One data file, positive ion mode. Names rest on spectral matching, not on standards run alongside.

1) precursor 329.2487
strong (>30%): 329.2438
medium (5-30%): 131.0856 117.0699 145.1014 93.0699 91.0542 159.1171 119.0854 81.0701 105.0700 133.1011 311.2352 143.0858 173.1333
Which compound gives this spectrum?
C22H32O2, [M+H]+: FA 22:6 or an isomer (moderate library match). Double-bond position and branching are not determined. Compound class: fatty acid. Retention time: 6.6 min.
Peak formulas, by exact mass: 329.2438 C22H33O2+ precursor | 173.1333 C13H17+ | 159.1171 C12H15+ | 145.1014 C11H13+ | 143.0858 C11H11+ | 133.1011 C10H13+ | 131.0856 C10H11+ | 119.0854 C9H11+ | 117.0699 C9H9+ | 105.0700 C8H9+ | 93.0699 C7H9+ | 91.0542 C7H7+ | 81.0701 C6H9+

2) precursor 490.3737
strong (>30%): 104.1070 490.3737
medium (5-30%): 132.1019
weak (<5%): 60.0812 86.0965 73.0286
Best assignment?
Ion formula C26H52NO7+; adduct and structure open. Retention time: 6.6 min.
Peak formulas, by exact mass: 490.3737 C26H52NO7+ precursor | 132.1019 C6H14NO2+ | 104.1070 C5H14NO+

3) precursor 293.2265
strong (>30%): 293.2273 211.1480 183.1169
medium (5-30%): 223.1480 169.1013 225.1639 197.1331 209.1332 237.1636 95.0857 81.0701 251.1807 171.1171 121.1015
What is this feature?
Ion formula C22H29+; adduct and structure open. This ion alone may not settle the call. Retention time: 6.7 min.
Peak formulas, by exact mass: 293.2273 C22H29+ precursor | 237.1636 C18H21+ (loss of C4H8) | 225.1639 C17H21+ (loss of C5H8) | 223.1480 C17H19+ (loss of C5H10) | 211.1480 C16H19+ (loss of C6H10) | 209.1332 C16H17+ (loss of C6H12) | 197.1331 C15H17+ (loss of C7H12) | 183.1169 C14H15+ | 171.1171 C13H15+ | 169.1013 C13H13+ | 121.1015 C9H13+ | 95.0857 C7H11+ | 81.0701 C6H9+

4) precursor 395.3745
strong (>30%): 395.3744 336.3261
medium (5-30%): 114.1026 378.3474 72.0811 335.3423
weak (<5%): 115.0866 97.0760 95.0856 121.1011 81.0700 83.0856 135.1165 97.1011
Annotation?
Ion C23H47N4O+, likely [M+H]+ of C23H46N4O; structure open. Retention time: 6.8 min.
Peak formulas, by exact mass: 395.3744 C23H47N4O+ precursor | 378.3474 C23H44N3O+ (loss of NH3) | 336.3261 C22H42NO+ (loss of CH5N3) | 335.3423 C22H43N2+ (loss of CH4N2O) | 135.1165 C10H15+ | 121.1011 C9H13+ | 115.0866 C5H11N2O+ | 114.1026 C5H12N3+ | 97.1011 C7H13+ | 97.0760 C5H9N2+ | 95.0856 C7H11+ | 83.0856 C6H11+ | 81.0700 C6H9+ | 72.0811 C4H10N+

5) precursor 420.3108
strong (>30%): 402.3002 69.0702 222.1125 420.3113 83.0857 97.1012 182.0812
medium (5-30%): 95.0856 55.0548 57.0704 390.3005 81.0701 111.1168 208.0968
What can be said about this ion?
Ion formula C25H42NO4+; adduct and structure open. Retention time: 6.8 min.
Peak formulas, by exact mass: 420.3113 C25H42NO4+ precursor | 402.3002 C25H40NO3+ (loss of H2O) | 390.3005 C24H40NO3+ (loss of CH2O) | 222.1125 C12H16NO3+ | 208.0968 C11H14NO3+ | 182.0812 C9H12NO3+ | 111.1168 C8H15+ | 97.1012 C7H13+ | 95.0856 C7H11+ | 83.0857 C6H11+ | 81.0701 C6H9+ | 69.0702 C5H9+ | 57.0704 C4H9+ | 55.0548 C4H7+

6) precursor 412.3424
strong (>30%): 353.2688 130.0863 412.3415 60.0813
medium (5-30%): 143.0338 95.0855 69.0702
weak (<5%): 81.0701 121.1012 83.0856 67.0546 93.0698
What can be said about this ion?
Ion formula C24H46NO4+; adduct and structure open. Retention time: 6.9 min.
Peak formulas, by exact mass: 412.3415 C24H46NO4+ precursor | 353.2688 C21H37O4+ (loss of C3H9N) | 143.0338 C6H7O4+ | 130.0863 C6H12NO2+ | 121.1012 C9H13+ | 95.0855 C7H11+ | 83.0856 C6H11+ | 81.0701 C6H9+ | 69.0702 C5H9+ | 60.0813 C3H10N+

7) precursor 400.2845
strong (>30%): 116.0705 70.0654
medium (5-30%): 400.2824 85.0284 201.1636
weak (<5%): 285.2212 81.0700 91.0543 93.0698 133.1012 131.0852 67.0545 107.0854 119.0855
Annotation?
Ion formula C25H38NO3+; adduct and structure open. Retention time: 7.2 min.
Peak formulas, by exact mass: 400.2824 C25H38NO3+ precursor | 285.2212 C20H29O+ | 201.1636 C15H21+ | 116.0705 C5H10NO2+ | 93.0698 C7H9+ | 91.0543 C7H7+ | 85.0284 C4H5O2+ | 81.0700 C6H9+ | 70.0654 C4H8N+

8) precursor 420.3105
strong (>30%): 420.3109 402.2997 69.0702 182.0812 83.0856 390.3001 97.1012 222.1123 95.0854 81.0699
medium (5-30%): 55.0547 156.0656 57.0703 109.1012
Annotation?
Ion formula C25H42NO4+; adduct and structure open. Retention time: 7.2 min.
Peak formulas, by exact mass: 420.3109 C25H42NO4+ precursor | 402.2997 C25H40NO3+ (loss of H2O) | 390.3001 C24H40NO3+ (loss of CH2O) | 222.1123 C12H16NO3+ | 182.0812 C9H12NO3+ | 156.0656 C7H10NO3+ | 109.1012 C8H13+ | 97.1012 C7H13+ | 95.0854 C7H11+ | 83.0856 C6H11+ | 81.0699 C6H9+ | 69.0702 C5H9+ | 57.0703 C4H9+ | 55.0547 C4H7+

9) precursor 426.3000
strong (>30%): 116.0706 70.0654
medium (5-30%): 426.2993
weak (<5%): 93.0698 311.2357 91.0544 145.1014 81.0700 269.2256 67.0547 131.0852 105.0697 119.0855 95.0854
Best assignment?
Ion C27H40NO3+, likely [M+H]+ of C27H39NO3; structure open. Likely class: Carboxylic acids and derivatives. Retention time: 7.5 min.
Peak formulas, by exact mass: 426.2993 C27H40NO3+ precursor | 145.1014 C11H13+ | 116.0706 C5H10NO2+ | 93.0698 C7H9+ | 91.0544 C7H7+ | 81.0700 C6H9+ | 70.0654 C4H8N+

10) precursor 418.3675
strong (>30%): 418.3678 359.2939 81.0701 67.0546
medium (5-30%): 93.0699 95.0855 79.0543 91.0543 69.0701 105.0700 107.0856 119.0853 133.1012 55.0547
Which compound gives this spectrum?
Ion formula C27H48NO2+; adduct and structure open. Likely class: Organonitrogen compounds. Retention time: 7.5 min.
Peak formulas, by exact mass: 418.3678 C27H48NO2+ precursor | 359.2939 C24H39O2+ (loss of C3H9N) | 133.1012 C10H13+ | 119.0853 C9H11+ | 107.0856 C8H11+ | 105.0700 C8H9+ | 95.0855 C7H11+ | 93.0699 C7H9+ | 91.0543 C7H7+ | 81.0701 C6H9+ | 79.0543 C6H7+ | 69.0701 C5H9+ | 67.0546 C5H7+ | 55.0547 C4H7+

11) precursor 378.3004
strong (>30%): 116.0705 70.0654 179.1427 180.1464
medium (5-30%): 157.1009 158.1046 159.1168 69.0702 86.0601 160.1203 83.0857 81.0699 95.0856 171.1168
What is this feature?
Ion formula C23H40NO3+; adduct and structure open. Retention time: 7.6 min.
Peak formulas, by exact mass: 179.1427 C12H19O+ | 171.1168 C13H15+ | 159.1168 C12H15+ | 157.1009 C12H13+ | 116.0705 C5H10NO2+ | 95.0856 C7H11+ | 86.0601 C4H8NO+ | 83.0857 C6H11+ | 81.0699 C6H9+ | 70.0654 C4H8N+ | 69.0702 C5H9+

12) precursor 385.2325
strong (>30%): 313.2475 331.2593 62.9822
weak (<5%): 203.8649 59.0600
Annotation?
No annotation. Retention time: 8.4 min.

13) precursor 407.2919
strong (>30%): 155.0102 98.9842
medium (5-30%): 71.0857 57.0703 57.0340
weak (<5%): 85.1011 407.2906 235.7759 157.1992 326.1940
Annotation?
Ion C21H44O5P+, likely [M+H]+ of C21H43O5P; structure open. Likely class: Organic phosphoric acids and derivatives. Retention time: 8.8 min.
Chance of each structure for C21H43O5P [M+H]+: CCCCCCCCCCCCCCCCCCOCC1COP(=O)(O)O1 (0.25) | CCCCCCCCCCCCCCCCCCOP1(=O)OCC(CO)O1 (in silico) (0.05) | something else (0.70)
Peak formulas, by exact mass: 407.2906 C21H44O5P+ precursor | 155.0102 C3H8O5P+ | 98.9842 H4O4P+ | 85.1011 C6H13+ | 71.0857 C5H11+ | 57.0703 C4H9+ | 57.0340 C3H5O+

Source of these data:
Source given for the study: environmental samples
Mass spectrometer: Q Exactive
Method: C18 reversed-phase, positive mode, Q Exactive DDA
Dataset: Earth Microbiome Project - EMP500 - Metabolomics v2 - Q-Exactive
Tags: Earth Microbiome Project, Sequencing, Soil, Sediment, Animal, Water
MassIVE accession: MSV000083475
